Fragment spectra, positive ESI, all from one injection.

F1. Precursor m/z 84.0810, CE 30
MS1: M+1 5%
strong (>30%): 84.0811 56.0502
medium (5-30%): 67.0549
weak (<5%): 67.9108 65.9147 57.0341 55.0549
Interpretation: The ion is C5H10N+. Elutes at 2.4 min.
Peak formulas, by exact mass: 55.0549 C4H7+ (CH3N lost); 56.0502 C3H6N+ (C2H4 lost); 67.0549 C5H7+ (NH3 lost); 84.0811 precursor
Candidates for C5H9N [M+H]+, with the chance of each: 0.24 Pentanenitrile, CCCCC#N; 0.04 2-methyl-3-methylideneazetidine, C=C1CNC1C; 0.72 something else

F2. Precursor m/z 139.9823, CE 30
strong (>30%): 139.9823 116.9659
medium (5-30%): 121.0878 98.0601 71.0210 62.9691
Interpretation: Unassigned. Elutes at 2.4 min.

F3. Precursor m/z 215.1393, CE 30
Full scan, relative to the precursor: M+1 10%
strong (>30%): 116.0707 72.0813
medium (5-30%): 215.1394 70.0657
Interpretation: C10H18N2O3, seen as [M+H]+. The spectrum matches Valylproline, CC(C)C(N)C(=O)N1CCCC1C(=O)O (MSI level 2). Elutes at 2.5 min.
Peak formulas, by exact mass: 70.0657 C4H8N+ pyrrolinium (proline/pyrrolidine immonium); 72.0813 C4H10N+ valine immonium; 116.0707 C5H10NO2+ (piece *N1CCCC1C(=O)O); 215.1394 precursor

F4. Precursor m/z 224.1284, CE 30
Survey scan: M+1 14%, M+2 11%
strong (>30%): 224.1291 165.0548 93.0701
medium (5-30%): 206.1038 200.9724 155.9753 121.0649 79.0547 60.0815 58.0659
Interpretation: The ion is C12H18NO3+. Elutes at 2.6 min.
Peak formulas, by exact mass: 58.0659 C3H8N+; 60.0815 C3H10N+; 79.0547 C6H7+; 93.0701 C7H9+; 121.0649 C8H9O+; 165.0548 C9H9O3+ (C3H9N lost); 224.1291 precursor

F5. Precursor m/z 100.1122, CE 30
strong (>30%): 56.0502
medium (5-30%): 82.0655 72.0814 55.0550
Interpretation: Likely formula C6H13N ([M+H]+, ion C6H14N+). Elutes at 2.6 min.
Peak formulas, by exact mass: 55.0550 C4H7+ (C2H7N lost); 56.0502 C3H6N+ (C3H8 lost); 72.0814 C4H10N+ (C2H4 lost)
Candidates for C6H13N [M+H]+, with the chance of each: 0.21 Cyclohexylamine, NC1CCCCC1; 0.08 4-Methylpiperidine, CC1CCNCC1; 0.03 Hexamethyleneimine, C1CCCNCC1; 0.68 something else

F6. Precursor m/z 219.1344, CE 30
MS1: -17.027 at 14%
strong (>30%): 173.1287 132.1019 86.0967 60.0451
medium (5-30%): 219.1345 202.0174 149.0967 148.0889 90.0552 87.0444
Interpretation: Level 2: Serylleucine | C9H18N2O4 | [M+H]+ | CC(C)CC(NC(=O)C(N)CO)C(=O)O Stereochemistry is not determined. Elutes at 2.7 min.
Peak formulas, by exact mass: 60.0451 C2H6NO+; 86.0967 C5H12N+; 90.0552 C3H8NO2+; 132.1019 C6H14NO2+ (C3H5NO2 lost); 173.1287 C8H17N2O2+ (CH2O2 lost); 219.1345 precursor

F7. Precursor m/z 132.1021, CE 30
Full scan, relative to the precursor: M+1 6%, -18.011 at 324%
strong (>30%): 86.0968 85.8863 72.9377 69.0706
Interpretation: The ion is C6H14NO2+. Likely class: Carboxylic acids and derivatives. Possibly formed in the source. Elutes at 2.7 min.
Peak formulas, by exact mass: 69.0706 C5H9+ (CH5NO2 lost); 86.0968 C5H12N+ (CH2O2 lost)

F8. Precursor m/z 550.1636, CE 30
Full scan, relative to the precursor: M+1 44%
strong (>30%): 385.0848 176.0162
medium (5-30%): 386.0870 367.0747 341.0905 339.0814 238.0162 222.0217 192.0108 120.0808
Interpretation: No confident match or formula. Elutes at 2.7 min.

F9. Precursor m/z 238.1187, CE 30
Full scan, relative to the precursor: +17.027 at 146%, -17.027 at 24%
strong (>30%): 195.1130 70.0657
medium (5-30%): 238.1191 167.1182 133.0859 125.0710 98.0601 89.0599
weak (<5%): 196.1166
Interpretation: The ion is C11H16N3O3+. Elutes at 2.7 min.
Peak formulas, by exact mass: 70.0657 C4H8N+; 98.0601 C5H8NO+; 125.0710 C6H9N2O+; 167.1182 C9H15N2O+ (C2HNO2 lost); 195.1130 C10H15N2O2+ (HNCO lost); 238.1191 precursor

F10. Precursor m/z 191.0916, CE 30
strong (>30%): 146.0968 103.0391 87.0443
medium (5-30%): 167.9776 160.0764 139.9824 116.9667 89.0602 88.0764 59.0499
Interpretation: The ion is C8H15O5+. Elutes at 2.7 min.
Peak formulas, by exact mass: 59.0499 C3H7O+; 87.0443 C4H7O2+; 89.0602 C4H9O2+; 103.0391 C4H7O3+ (C4H8O2 lost)

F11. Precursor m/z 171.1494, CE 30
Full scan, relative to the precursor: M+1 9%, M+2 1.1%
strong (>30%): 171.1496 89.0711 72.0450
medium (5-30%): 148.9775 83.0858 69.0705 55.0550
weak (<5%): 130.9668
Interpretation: Likely formula C9H18N2O ([M+H]+, ion C9H19N2O+). Elutes at 2.8 min.
Peak formulas, by exact mass: 55.0550 C4H7+; 69.0705 C5H9+; 72.0450 C3H6NO+ (C6H13N lost); 83.0858 C6H11+ (C3H8N2O lost); 89.0711 C3H9N2O+ (C6H10 lost); 171.1496 precursor
Candidates for C9H18N2O [M+H]+, with the chance of each: 0.28 3-Cyclohexyl-1,1-dimethylurea, CN(C)C(=O)NC1CCCCC1; 0.72 something else

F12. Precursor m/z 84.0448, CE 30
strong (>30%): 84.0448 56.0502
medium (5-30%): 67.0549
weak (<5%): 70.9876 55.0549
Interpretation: The ion is C4H6NO+. Possibly formed in the source. Elutes at 2.9 min.
Peak formulas, by exact mass: 56.0502 C3H6N+ (CO lost); 84.0448 precursor

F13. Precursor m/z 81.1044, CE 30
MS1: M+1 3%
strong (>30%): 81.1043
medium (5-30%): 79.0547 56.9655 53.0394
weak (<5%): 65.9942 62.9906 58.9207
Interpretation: No confident match or formula. Elutes at 3.0 min.

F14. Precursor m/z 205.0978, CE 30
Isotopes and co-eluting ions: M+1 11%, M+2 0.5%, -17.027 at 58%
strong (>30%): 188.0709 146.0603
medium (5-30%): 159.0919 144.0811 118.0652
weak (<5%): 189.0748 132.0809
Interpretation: Tryptophan, C11H12N2O2, [M+H]+, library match (level 2). SMILES NC(Cc1c[nH]c2ccccc12)C(=O)O Ambiguous: O=C(O)CNCc1c[nH]c2ccccc12 fits too. Elutes at 3.1 min.
Peak formulas, by exact mass: 118.0652 C8H8N+ (C3H5NO2 lost); 132.0809 C9H10N+ (C2H3NO2 lost); 144.0811 C10H10N+ (CH3NO2 lost); 146.0603 C9H8NO+ (C2H5NO lost); 159.0919 C10H11N2+ (CH2O2 lost); 188.0709 C11H10NO2+ (NH3 lost)

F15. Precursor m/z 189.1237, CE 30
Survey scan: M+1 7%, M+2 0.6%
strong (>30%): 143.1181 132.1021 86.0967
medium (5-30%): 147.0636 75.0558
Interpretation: Likely formula C8H16N2O3 ([M+H]+, ion C8H17N2O3+). Likely class: Carboxylic acids and derivatives. Elutes at 3.1 min.
Peak formulas, by exact mass: 75.0558 C2H7N2O+; 86.0967 C5H12N+; 132.1021 C6H14NO2+ (C2H3NO lost); 143.1181 C7H15N2O+ (CH2O2 lost)
Candidates for C8H16N2O3 [M+H]+, with the chance of each: 0.15 Gly-Ile, CCC(C)C(NC(=O)CN)C(=O)O; 0.12 Gly-Leu, CC(C)CC(NC(=O)CN)C(=O)O; 0.73 something else

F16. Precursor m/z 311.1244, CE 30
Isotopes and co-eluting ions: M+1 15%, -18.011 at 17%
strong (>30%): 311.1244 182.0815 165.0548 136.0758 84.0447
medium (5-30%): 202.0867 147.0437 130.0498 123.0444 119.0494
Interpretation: C14H18N2O6, seen as [M+H]+. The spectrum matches Glutamyltyrosine, NC(CCC(O)=NC(Cc1ccc(O)cc1)C(=O)O)C(=O)O (MSI level 2). Elutes at 3.1 min.
Peak formulas, by exact mass: 84.0447 C4H6NO+; 119.0494 C8H7O+; 123.0444 C7H7O2+; 130.0498 C5H8NO3+; 136.0758 C8H10NO+ tyrosine immonium; 147.0437 C9H7O2+; 165.0548 C9H9O3+ (piece *C(Cc1ccc(O)cc1)C(=O)O); 182.0815 C9H12NO3+; 202.0867 C12H12NO2+; 311.1244 precursor

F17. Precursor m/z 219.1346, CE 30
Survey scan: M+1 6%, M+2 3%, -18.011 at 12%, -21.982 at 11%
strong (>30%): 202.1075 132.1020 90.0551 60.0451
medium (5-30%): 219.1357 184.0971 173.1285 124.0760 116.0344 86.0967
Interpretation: Likely formula C9H18N2O4 ([M+H]+, ion C9H19N2O4+). Elutes at 3.2 min.
Peak formulas, by exact mass: 60.0451 C2H6NO+; 86.0967 C5H12N+; 90.0551 C3H8NO2+; 116.0344 C4H6NO3+; 124.0760 C7H10NO+ (C2H9NO3 lost); 132.1020 C6H14NO2+ (C3H5NO2 lost); 173.1285 C8H17N2O2+ (CH2O2 lost); 184.0971 C9H14NO3+ (H2O + NH3 lost); 202.1075 C9H16NO4+ (NH3 lost); 219.1357 precursor
Candidates for C9H18N2O4 [M+H]+, with the chance of each: 0.47 Pantothenamide, CC(C)(CO)C(O)C(=O)NCCC(N)=O; 0.04 CC(C)(CN)C(O)C(=O)NCCC(=O)O; 0.49 something else

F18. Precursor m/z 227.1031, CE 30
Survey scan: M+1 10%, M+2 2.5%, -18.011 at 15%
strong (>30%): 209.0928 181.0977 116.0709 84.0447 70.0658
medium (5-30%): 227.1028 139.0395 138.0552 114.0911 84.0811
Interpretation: PyroGlu-Pro, C10H14N2O4, [M+H]+, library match (level 2). SMILES N1(C(=O)C2CCC(=O)N2)CCCC1C(=O)O. Elutes at 3.2 min.
Peak formulas, by exact mass: 70.0658 C4H8N+ pyrrolinium (proline/pyrrolidine immonium); 84.0447 C4H6NO+ (piece *C1CCC(=O)N1); 84.0811 C5H10N+; 114.0911 C6H12NO+; 116.0709 C5H10NO2+; 181.0977 C9H13N2O2+ (CH2O2 lost); 209.0928 C10H13N2O3+ (H2O lost); 227.1028 precursor

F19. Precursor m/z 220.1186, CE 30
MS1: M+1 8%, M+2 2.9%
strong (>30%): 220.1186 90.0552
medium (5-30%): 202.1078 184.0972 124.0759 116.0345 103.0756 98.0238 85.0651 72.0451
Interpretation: [M+H]+, C9H17NO5, CC(C)(CO)C(O)C(=O)NCCC(=O)O, pantothenic acid [level 2]. Elutes at 3.3 min.
Peak formulas, by exact mass: 72.0451 C3H6NO+; 85.0651 C5H9O+; 90.0552 C3H8NO2+; 98.0238 C4H4NO2+; 103.0756 C5H11O2+ (piece *C(O)C(C)(C)CO); 116.0345 C4H6NO3+ (piece *C(=O)NCCC(=O)O); 124.0759 C7H10NO+ (C2H8O4 lost); 184.0972 C9H14NO3+ (2 H2O lost); 202.1078 C9H16NO4+ (H2O lost); 220.1186 precursor

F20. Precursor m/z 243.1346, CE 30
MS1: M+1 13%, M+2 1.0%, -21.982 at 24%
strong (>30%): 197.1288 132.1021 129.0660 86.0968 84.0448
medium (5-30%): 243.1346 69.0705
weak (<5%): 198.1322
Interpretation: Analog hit: Pyroglutamylvaline | CC(C)C(NC(=O)C1CCC(=O)N1)C(=O)O | [M+H]+ | delta +14.0157 | +CH2. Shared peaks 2, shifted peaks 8. That gives C11H18N2O4 ([M+H]+). Likely change: one more CH2 (methylated form or homolog). The scaffold is a hypothesis. Elutes at 3.3 min.
Peak formulas, by exact mass: 69.0705 C5H9+; 84.0448 C4H6NO+; 86.0968 C5H12N+; 129.0660 C5H9N2O2+; 132.1021 C6H14NO2+; 197.1288 C10H17N2O2+ (CH2O2 lost); 243.1346 precursor

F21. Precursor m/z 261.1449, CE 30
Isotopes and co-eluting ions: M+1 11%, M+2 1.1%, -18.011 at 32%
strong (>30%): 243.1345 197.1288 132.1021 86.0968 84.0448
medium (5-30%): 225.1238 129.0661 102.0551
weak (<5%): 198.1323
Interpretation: Likely formula C11H20N2O5 ([M+H]+, ion C11H21N2O5+). Likely class: Carboxylic acids and derivatives. Elutes at 3.4 min.
Peak formulas, by exact mass: 84.0448 C4H6NO+; 86.0968 C5H12N+; 102.0551 C4H8NO2+; 129.0661 C5H9N2O2+; 132.1021 C6H14NO2+; 197.1288 C10H17N2O2+ (CH2O2 + H2O lost); 225.1238 C11H17N2O3+ (2 H2O lost); 243.1345 C11H19N2O4+ (H2O lost)
Candidates for C11H20N2O5 [M+H]+, with the chance of each: 0.43 glutamylisoleucine, CCC(C)C(NC(=O)C(N)CCC(=O)O)C(=O)O; 0.03 Glu-Leu, CC(C)CC(NC(=O)C(N)CCC(=O)O)C(=O)O; 0.03 gamma-Glu-Ile, CCC(C)C(NC(=O)CCC(N)C(=O)O)C(=O)O; 0.51 something else

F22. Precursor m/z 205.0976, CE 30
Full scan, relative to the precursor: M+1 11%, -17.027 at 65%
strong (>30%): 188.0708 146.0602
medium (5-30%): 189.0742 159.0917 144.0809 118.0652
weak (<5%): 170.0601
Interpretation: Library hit: Tryptophan; C11H12N2O2; [M+H]+; NC(Cc1c[nH]c2ccccc12)C(=O)O. The spectrum does not separate it from O=C(O)CNCc1c[nH]c2ccccc12. Elutes at 3.6 min.
Peak formulas, by exact mass: 118.0652 C8H8N+ (C3H5NO2 lost); 144.0809 C10H10N+ (CH3NO2 lost); 146.0602 C9H8NO+ (C2H5NO lost); 159.0917 C10H11N2+ (CH2O2 lost); 170.0601 C11H8NO+ (H2O + NH3 lost); 188.0708 C11H10NO2+ (NH3 lost)

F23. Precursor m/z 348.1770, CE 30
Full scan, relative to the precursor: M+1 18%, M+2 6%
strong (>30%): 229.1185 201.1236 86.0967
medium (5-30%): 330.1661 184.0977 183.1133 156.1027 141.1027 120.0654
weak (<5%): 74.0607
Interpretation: Likely formula C14H25N3O7 ([M+H]+, ion C14H26N3O7+). Elutes at 3.6 min.
Peak formulas, by exact mass: 74.0607 C3H8NO+; 86.0967 C5H12N+; 120.0654 C4H10NO3+; 141.1027 C7H13N2O+; 156.1027 C8H14NO2+; 183.1133 C9H15N2O2+; 184.0977 C9H14NO3+; 201.1236 C9H17N2O3+; 229.1185 C10H17N2O4+; 330.1661 C14H24N3O6+ (H2O lost)
Candidates for C14H25N3O7 [M+H]+, with the chance of each: 0.17 Asp-Leu-Thr, CC(C)CC(NC(=O)C(N)CC(=O)O)C(=O)NC(C(=O)O)C(C)O; 0.13 Asp-Ile-Thr, CCC(C)C(NC(=O)C(N)CC(=O)O)C(=O)NC(C(=O)O)C(C)O; 0.70 something else

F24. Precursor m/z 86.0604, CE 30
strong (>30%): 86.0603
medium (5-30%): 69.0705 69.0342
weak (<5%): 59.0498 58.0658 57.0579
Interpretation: Likely formula C4H7NO ([M+H]+, ion C4H8NO+). Elutes at 3.7 min.
Peak formulas, by exact mass: 58.0658 C3H8N+ (CO lost); 59.0498 C3H7O+ (HCN lost); 69.0342 C4H5O+ (NH3 lost); 86.0603 precursor
Candidates, with the chance of each: 0.12 2-Pyrrolidinone, OC1=NCCC1 as [M+H]+; 0.04 gamma-Aminobutyric acid, NCCCC(=O)O as [M+H-H2O]+; 0.84 something else

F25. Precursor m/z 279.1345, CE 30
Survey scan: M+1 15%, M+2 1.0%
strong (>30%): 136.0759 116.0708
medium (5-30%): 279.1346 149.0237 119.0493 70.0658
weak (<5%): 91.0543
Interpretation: Level 2: tyrosyl-proline | C14H18N2O4 | [M+H]+ | NC(Cc1ccc(O)cc1)C(=O)N1CCCC1C(=O)O. Elutes at 3.8 min.
Peak formulas, by exact mass: 70.0658 C4H8N+ pyrrolinium (proline/pyrrolidine immonium); 91.0543 C7H7+ benzyl/tropylium; 116.0708 C5H10NO2+ (piece *N1CCCC1C(=O)O); 119.0493 C8H7O+; 136.0759 C8H10NO+ tyrosine immonium; 149.0237 C8H5O3+; 279.1346 precursor

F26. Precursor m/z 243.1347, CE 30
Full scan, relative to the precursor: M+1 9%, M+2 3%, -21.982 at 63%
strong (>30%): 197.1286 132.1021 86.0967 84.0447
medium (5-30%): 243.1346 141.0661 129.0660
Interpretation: The ion is C11H19N2O4+. Elutes at 3.9 min.
Peak formulas, by exact mass: 84.0447 C4H6NO+; 86.0967 C5H12N+; 129.0660 C5H9N2O2+; 132.1021 C6H14NO2+; 141.0661 C6H9N2O2+; 197.1286 C10H17N2O2+ (CH2O2 lost); 243.1346 precursor

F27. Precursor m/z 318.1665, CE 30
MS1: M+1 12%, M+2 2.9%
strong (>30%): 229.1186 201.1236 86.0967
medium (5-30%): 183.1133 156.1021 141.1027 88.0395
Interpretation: Likely formula C13H23N3O6 ([M+H]+, ion C13H24N3O6+). Elutes at 3.9 min.
Peak formulas, by exact mass: 86.0967 C5H12N+; 88.0395 C3H6NO2+; 141.1027 C7H13N2O+; 156.1021 C8H14NO2+; 183.1133 C9H15N2O2+; 201.1236 C9H17N2O3+; 229.1186 C10H17N2O4+ (C3H7NO2 lost)
Candidates for C13H23N3O6 [M+H]+, with the chance of each: 0.12 Asp-Ile-Ala, CCC(C)C(NC(=O)C(N)CC(=O)O)C(=O)NC(C)C(=O)O; 0.11 Asp-Leu-Ala, CC(C)CC(NC(=O)C(N)CC(=O)O)C(=O)NC(C)C(=O)O; 0.77 something else

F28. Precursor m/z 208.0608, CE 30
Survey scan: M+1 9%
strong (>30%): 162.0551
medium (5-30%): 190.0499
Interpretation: Likely formula C10H9NO4 ([M+H]+, ion C10H10NO4+). Elutes at 3.9 min.
Peak formulas, by exact mass: 162.0551 C9H8NO2+ (CH2O2 lost); 190.0499 C10H8NO3+ (H2O lost)

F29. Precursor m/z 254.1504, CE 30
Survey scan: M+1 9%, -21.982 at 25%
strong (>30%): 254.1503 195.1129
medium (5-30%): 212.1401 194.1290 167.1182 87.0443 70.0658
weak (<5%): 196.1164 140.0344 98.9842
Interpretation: Likely formula C12H19N3O3 ([M+H]+, ion C12H20N3O3+). Elutes at 4.0 min.
Peak formulas, by exact mass: 70.0658 C4H8N+; 87.0443 C4H7O2+; 140.0344 C6H6NO3+; 167.1182 C9H15N2O+ (C3H5NO2 lost); 194.1290 C10H16N3O+ (C2H4O2 lost); 195.1129 C10H15N2O2+ (C2H5NO lost); 212.1401 C10H18N3O2+ (C2H2O lost); 254.1503 precursor
Candidates for C12H19N3O3 [M+H]+, with the chance of each: 0.22 CC(=O)NCCCC1NC(=O)C2CCCN2C1=O (in silico); 0.78 something else

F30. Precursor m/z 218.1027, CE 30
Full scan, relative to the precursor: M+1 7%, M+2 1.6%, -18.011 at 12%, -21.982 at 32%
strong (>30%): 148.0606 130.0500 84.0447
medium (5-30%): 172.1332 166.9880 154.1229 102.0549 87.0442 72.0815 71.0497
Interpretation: Likely formula C9H15NO5 ([M+H]+, ion C9H16NO5+). Likely class: Carboxylic acids and derivatives. Elutes at 4.0 min.
Peak formulas, by exact mass: 71.0497 C4H7O+; 72.0815 C4H10N+; 84.0447 C4H6NO+; 87.0442 C4H7O2+; 102.0549 C4H8NO2+; 130.0500 C5H8NO3+ (C4H8O2 lost); 148.0606 C5H10NO4+ (C4H6O lost)
Candidates for C9H15NO5 [M+H]+, with the chance of each: 0.43 2-(butanoylamino)pentanedioic acid, CCCC(=O)NC(CCC(=O)O)C(=O)O; 0.57 something else

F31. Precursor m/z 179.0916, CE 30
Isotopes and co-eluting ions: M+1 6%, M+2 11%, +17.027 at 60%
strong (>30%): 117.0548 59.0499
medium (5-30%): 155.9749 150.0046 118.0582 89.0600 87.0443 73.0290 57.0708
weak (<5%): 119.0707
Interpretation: Likely formula C7H14O5 ([M+H]+, ion C7H15O5+). Elutes at 4.0 min.
Peak formulas, by exact mass: 57.0708 C4H9+; 59.0499 C3H7O+; 73.0290 C3H5O2+; 87.0443 C4H7O2+ (C3H8O3 lost); 89.0600 C4H9O2+ (C3H6O3 lost); 117.0548 C5H9O3+ (C2H6O2 lost); 119.0707 C5H11O3+ (C2H4O2 lost)
Candidates for C7H14O5 [M+H]+, with the chance of each: 0.07 2-(2-hydroxyethoxy)ethyl 2-methoxyacetate, COCC(=O)OCCOCCO; 0.06 methyl 2-[2-(2-hydroxyethoxy)ethoxy]acetate, COC(=O)COCCOCCO; 0.87 something else

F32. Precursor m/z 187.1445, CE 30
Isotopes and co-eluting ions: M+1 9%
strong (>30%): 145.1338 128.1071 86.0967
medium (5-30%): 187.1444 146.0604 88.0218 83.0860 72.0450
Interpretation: C9H18N2O2, seen as [M+H]+. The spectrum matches N-(5-acetamidopentyl)acetamide, CC(=O)NCCCCCNC(C)=O (MSI level 2). Elutes at 4.1 min.
Peak formulas, by exact mass: 72.0450 C3H6NO+; 86.0967 C5H12N+; 128.1071 C7H14NO+ (piece *CCCCCNC(C)=O); 145.1338 C7H17N2O+ (C2H2O lost); 187.1444 precursor

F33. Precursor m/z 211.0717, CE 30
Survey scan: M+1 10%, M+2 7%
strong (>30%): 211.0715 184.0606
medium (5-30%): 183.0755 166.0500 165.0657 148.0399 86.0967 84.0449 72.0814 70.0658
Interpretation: Ion formula probably C9H11N2O4+. Elutes at 4.2 min.
Peak formulas, by exact mass: 70.0658 C4H8N+; 84.0449 C4H6NO+; 148.0399 C8H6NO2+ (CH5NO2 lost); 165.0657 C8H9N2O2+ (CH2O2 lost); 166.0500 C8H8NO3+ (CH3NO lost); 184.0606 C8H10NO4+ (HCN lost); 211.0715 precursor
Candidates for C9H10N2O4 [M+H]+, with the chance of each: 0.13 9,9-dimethyl-3,7-diazabicyclo[3.3.1]nonane-2,4,6,8-tetrone, CC1(C)C2C(=O)NC(=O)C1C(=O)NC2=O; 0.06 2-(2-cyanopyrrolidin-1-yl)but-2-enedioic acid, N#CC1CCCN1C(=CC(=O)O)C(=O)O; 0.81 something else

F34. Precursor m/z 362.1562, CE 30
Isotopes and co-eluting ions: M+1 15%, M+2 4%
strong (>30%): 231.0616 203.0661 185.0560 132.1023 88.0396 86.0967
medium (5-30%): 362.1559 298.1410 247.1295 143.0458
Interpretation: Likely formula C14H23N3O8 ([M+H]+, ion C14H24N3O8+). Elutes at 4.2 min.
Peak formulas, by exact mass: 86.0967 C5H12N+; 88.0396 C3H6NO2+; 132.1023 C6H14NO2+; 143.0458 C5H7N2O3+; 185.0560 C7H9N2O4+; 203.0661 C7H11N2O5+; 231.0616 C8H11N2O6+; 247.1295 C10H19N2O5+; 298.1410 C13H20N3O5+ (CH2O2 + H2O lost); 362.1559 precursor
Candidates for C14H23N3O8 [M+H]+, with the chance of each: 0.11 Asp-Asp-Leu, CC(C)CC(NC(=O)C(CC(=O)O)NC(=O)C(N)CC(=O)O)C(=O)O; 0.11 Asp-Asp-Ile, CCC(C)C(NC(=O)C(CC(=O)O)NC(=O)C(N)CC(=O)O)C(=O)O; 0.78 something else

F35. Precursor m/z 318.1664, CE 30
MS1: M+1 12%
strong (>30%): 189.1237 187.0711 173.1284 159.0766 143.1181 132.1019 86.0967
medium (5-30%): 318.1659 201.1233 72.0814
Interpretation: Likely formula C13H23N3O6 ([M+H]+, ion C13H24N3O6+). Elutes at 4.3 min.
Peak formulas, by exact mass: 72.0814 C4H10N+; 86.0967 C5H12N+; 132.1019 C6H14NO2+; 143.1181 C7H15N2O+; 159.0766 C6H11N2O3+; 173.1284 C8H17N2O2+; 187.0711 C7H11N2O4+; 189.1237 C8H17N2O3+; 201.1233 C9H17N2O3+; 318.1659 precursor

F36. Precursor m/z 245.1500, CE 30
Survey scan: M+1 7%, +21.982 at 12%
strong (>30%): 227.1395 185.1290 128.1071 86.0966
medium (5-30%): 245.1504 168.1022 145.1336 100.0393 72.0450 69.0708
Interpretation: Likely formula C11H20N2O4 ([M+H]+, ion C11H21N2O4+). Elutes at 4.4 min.
Peak formulas, by exact mass: 69.0708 C5H9+; 72.0450 C3H6NO+; 86.0966 C5H12N+; 100.0393 C4H6NO2+; 128.1071 C7H14NO+; 145.1336 C7H17N2O+; 168.1022 C9H14NO2+ (C2H7NO2 lost); 185.1290 C9H17N2O2+ (C2H4O2 lost); 227.1395 C11H19N2O3+ (H2O lost); 245.1504 precursor
Candidates for C11H20N2O4 [M+H]+, with the chance of each: 0.22 CC(=O)NCCCCCNC(=O)CCC(=O)O (in silico); 0.78 something else

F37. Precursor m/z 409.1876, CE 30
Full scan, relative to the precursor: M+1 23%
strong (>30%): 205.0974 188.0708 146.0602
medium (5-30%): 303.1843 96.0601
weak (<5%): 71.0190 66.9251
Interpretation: The ion is C22H25N4O4+. Elutes at 4.4 min.
Peak formulas, by exact mass: 146.0602 C9H8NO+; 188.0708 C11H10NO2+; 205.0974 C11H13N2O2+

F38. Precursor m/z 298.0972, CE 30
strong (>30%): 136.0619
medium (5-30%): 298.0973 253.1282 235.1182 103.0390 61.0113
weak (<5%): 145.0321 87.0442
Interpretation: Formula C11H15N5O3S, ion [M+H]+. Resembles 5'-methylthioadenosine (CSCC1OC(n2cnc3c(N)ncnc32)C(O)C1O) but not peak for peak; possibly an isomer. Elutes at 4.4 min.
Peak formulas, by exact mass: 61.0113 C2H5S+; 136.0619 C5H6N5+; 145.0321 C6H9O2S+; 298.0973 precursor

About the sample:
Instrument: Thermo Scientific Q Exactive Plus
